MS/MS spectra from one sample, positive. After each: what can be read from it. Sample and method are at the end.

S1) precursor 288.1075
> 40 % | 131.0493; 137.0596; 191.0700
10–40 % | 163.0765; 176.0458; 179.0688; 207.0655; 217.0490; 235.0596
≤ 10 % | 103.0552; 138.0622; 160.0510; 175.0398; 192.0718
Likely formula C12H14O7 ([M+NH4]+, ion C12H18NO7+). (p = 0.97). RT = 3.0 min

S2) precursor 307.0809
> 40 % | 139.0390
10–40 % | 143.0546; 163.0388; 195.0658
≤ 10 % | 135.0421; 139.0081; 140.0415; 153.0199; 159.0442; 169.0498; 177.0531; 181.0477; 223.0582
[M+H]+, C15H14O7, Oc1cc(O)c2c(c1)OC(c1cc(O)c(O)c(O)c1)C(O)C2, Epigallocatechin [level 2] No standard was run, so an isomer is possible. Belongs to Flavonoids. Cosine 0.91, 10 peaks. RT = 1.5 min

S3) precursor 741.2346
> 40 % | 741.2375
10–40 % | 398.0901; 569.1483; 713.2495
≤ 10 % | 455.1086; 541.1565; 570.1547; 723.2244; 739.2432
Unassigned. RT = 2.6 min

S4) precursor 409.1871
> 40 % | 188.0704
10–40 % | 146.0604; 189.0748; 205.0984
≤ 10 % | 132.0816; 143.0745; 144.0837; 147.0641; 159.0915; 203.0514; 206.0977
Main product ions: 188.0704 C11H10NO2+, 146.0604 C9H8NO+. The ion is C22H25N4O4+. Likely class: Indoles and derivatives. (p = 0.99). RT = 1.0 min.
Chance of each structure for C11H12N2O2 [2M+H]+: Tryptophan, NC(Cc1c[nH]c2ccccc12)C(=O)O, p=30%; other, p=70%

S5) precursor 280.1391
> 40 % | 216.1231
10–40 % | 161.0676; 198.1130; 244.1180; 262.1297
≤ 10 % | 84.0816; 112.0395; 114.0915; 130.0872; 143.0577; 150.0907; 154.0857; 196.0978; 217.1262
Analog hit: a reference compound | CC(C)(C)C(N)C(=O)OCC(=O)C(O)C(O)C(O)CO | [M+H]+ | delta -14.0157 | -CH2. So [M+H]+ of C11H21NO7. The formula is firmer than the structure. RT = 0.4 min

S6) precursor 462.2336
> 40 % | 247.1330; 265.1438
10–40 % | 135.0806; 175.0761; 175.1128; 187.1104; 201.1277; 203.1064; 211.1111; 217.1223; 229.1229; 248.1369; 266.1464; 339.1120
Fragments: 265.1438 C15H21O4+, 247.1330 C15H19O3+, 217.1223 C14H17O2+, 203.1064 C13H15O2+. Likely formula C21H32O10 ([M+NH4]+, ion C21H36NO10+). (p = 0.98). RT = 2.0 min

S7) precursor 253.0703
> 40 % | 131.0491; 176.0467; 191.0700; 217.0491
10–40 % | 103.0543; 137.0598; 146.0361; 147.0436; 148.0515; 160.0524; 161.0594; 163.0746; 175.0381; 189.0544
Fragments: 217.0491 C12H9O4+, 191.0700 C11H11O3+, 189.0544 C11H9O3+, 161.0594 C10H9O2+, 131.0491 C9H7O+, 103.0543 C8H7+. Likely formula C12H12O6 ([M+H]+, ion C12H13O6+). (p = 0.97). RT = 3.0 min

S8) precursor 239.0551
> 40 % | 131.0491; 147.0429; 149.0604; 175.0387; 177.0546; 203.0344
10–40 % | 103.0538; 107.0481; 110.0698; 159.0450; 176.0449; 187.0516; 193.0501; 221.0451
The ion is C11H11O6+. (p = 1.00). RT = 1.1 min

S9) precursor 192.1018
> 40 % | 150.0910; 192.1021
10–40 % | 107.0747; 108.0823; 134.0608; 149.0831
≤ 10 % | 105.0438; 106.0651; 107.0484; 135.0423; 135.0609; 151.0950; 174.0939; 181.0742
The ion is C11H14NO2+. (p = 1.00). RT = 2.8 min

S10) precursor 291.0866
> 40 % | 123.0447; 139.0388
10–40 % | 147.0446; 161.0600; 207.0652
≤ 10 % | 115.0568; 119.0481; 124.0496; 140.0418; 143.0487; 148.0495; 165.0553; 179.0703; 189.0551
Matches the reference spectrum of epicatechin. Formula C15H14O6, ion [M+H]+, structure Oc1cc(O)c2c(c1)OC(c1ccc(O)c(O)c1)C(O)C2. Could also be 3`,4,4`,5,7-Pentahydroxyflavan (Oc1cc(O)c2c(c1)OC(c1ccc(O)c(O)c1)CC2O). RT = 1.8 min

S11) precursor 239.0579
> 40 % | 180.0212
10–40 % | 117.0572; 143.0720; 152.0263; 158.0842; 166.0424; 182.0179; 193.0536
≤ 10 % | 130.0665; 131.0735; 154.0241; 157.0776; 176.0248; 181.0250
Assigned ions: 193.0536 C10H10ClN2+, 180.0212 C9H7ClNO+, 166.0424 C9H9ClN+, 152.0263 C8H7ClN+. Likely formula C11H11ClN2O2 ([M+H]+, ion C11H12ClN2O2+). (p = 0.99). RT = 3.1 min.
Chance of each structure for C11H11ClN2O2 [M+H]+: NC(Cc1c[nH]c2cc(Cl)ccc12)C(=O)O, p=21%; NC(Cc1c[nH]c2c(Cl)cccc12)C(=O)O, p=17%; 2-amino-3-(4-chloro-1H-indol-3-yl)propanoic acid, NC(Cc1c[nH]c2cccc(Cl)c12)C(=O)O, p=10%; 5-chloro-dl-tryptophan, NC(Cc1c[nH]c2ccc(Cl)cc12)C(=O)O, p=5%; other, p=47%

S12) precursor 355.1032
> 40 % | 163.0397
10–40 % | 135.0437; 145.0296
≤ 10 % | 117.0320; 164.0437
Fragment formulas: 163.0397 C9H7O3+, 135.0437 C8H7O2+. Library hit: Chlorogenic Acid; C16H18O9; [M+H]+; c1cc(O)c(O)cc1C=CC(=O)OC1CC(O)(C(=O)O)CC(O)C1O. The spectrum does not separate it from Cryptochlorogenic acid (O=C(C=Cc1ccc(O)c(O)c1)OC1C(O)CC(O)(C(=O)O)CC1O). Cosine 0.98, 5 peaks. RT = 2.2 min

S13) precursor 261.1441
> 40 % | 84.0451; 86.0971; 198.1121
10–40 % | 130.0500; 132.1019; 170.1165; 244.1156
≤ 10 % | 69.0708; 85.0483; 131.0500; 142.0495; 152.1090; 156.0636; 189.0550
Putatively gamma-Glutamylleucine (C11H20N2O5, [M+H]+): CC(C)CC(N=C(O)CCC(N)C(=O)O)C(=O)O Stereochemistry is not determined. Class: Carboxylic acids and derivatives. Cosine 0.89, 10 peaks. RT = 1.0 min

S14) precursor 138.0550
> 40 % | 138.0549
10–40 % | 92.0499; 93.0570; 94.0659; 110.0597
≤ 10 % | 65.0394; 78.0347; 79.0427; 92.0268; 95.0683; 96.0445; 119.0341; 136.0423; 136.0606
Main product ions: 110.0597 C6H8NO+, 94.0659 C6H8N+, 92.0499 C6H6N+. The ion is C7H8NO2+. (p = 1.00). RT = 0.3 min

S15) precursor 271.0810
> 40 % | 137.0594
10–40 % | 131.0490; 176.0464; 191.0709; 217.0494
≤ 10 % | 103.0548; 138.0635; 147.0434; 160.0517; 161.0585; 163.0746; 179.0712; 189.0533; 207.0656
Likely formula C12H14O7 ([M+H]+, ion C12H15O7+). Likely class: Phenylpropanoic acids. (p = 0.97). RT = 3.0 min

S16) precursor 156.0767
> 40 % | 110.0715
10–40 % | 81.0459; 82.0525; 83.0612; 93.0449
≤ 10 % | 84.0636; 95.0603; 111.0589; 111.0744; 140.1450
Level 2: histidine | C6H9N3O2 | [M+H]+ | NC(Cc1c[nH]cn1)C(=O)O. (Carboxylic acids and derivatives). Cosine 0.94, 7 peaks. RT = 0.2 min

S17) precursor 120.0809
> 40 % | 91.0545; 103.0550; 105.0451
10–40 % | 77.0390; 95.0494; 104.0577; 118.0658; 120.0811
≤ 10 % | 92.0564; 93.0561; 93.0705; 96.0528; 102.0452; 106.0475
Assigned ions: 103.0550 C8H7+, 91.0545 C7H7+, 77.0390 C6H5+. The ion is C8H10N+. (p = 1.00). RT = 0.5 min

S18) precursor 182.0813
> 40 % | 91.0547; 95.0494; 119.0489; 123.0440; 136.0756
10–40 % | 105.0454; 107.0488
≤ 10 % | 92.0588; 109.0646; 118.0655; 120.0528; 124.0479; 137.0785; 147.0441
Level 2: Tyrosine | C9H11NO3 | [M+H]+ | NC(Cc1ccc(O)cc1)C(=O)O Regioisomers cannot be ruled out by MS2. Belongs to Carboxylic acids and derivatives. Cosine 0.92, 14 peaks. RT = 0.4 min

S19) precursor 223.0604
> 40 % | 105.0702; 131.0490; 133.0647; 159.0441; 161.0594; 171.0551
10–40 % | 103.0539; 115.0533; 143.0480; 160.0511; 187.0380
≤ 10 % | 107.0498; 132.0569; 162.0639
The ion is C11H11O5+. (p = 1.00). RT = 2.0 min

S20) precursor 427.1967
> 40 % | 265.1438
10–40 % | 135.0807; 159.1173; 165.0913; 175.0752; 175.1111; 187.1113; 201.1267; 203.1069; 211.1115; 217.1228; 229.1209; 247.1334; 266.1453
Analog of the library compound (CC(C=CC1(O)C2(C)COC1(C)CC(OC1OC(CO)C(O)C(O)C1O)C2)=CC(=O)O); mass difference -18.0106, -H2O. Ion formula C21H31O9+. Treat the relationship as a lead only. RT = 2.0 min

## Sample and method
Source given for the study: food metagenome
Acquired on: maXis
Preparation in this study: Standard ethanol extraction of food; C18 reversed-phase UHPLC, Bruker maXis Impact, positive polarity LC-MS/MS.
Study design: Untargeted LC-MS/MS metabolomics of a plate of diverse complex food samples from the Global FoodOmics project. Each run is a different food item extracted with ethanol; no treatment comparison is designed.
Method: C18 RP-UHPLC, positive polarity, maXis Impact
Extract: ethanol
Material: food
Food item: fava bean from veggie dish
Study: GFOP - Food - Plate9 complex
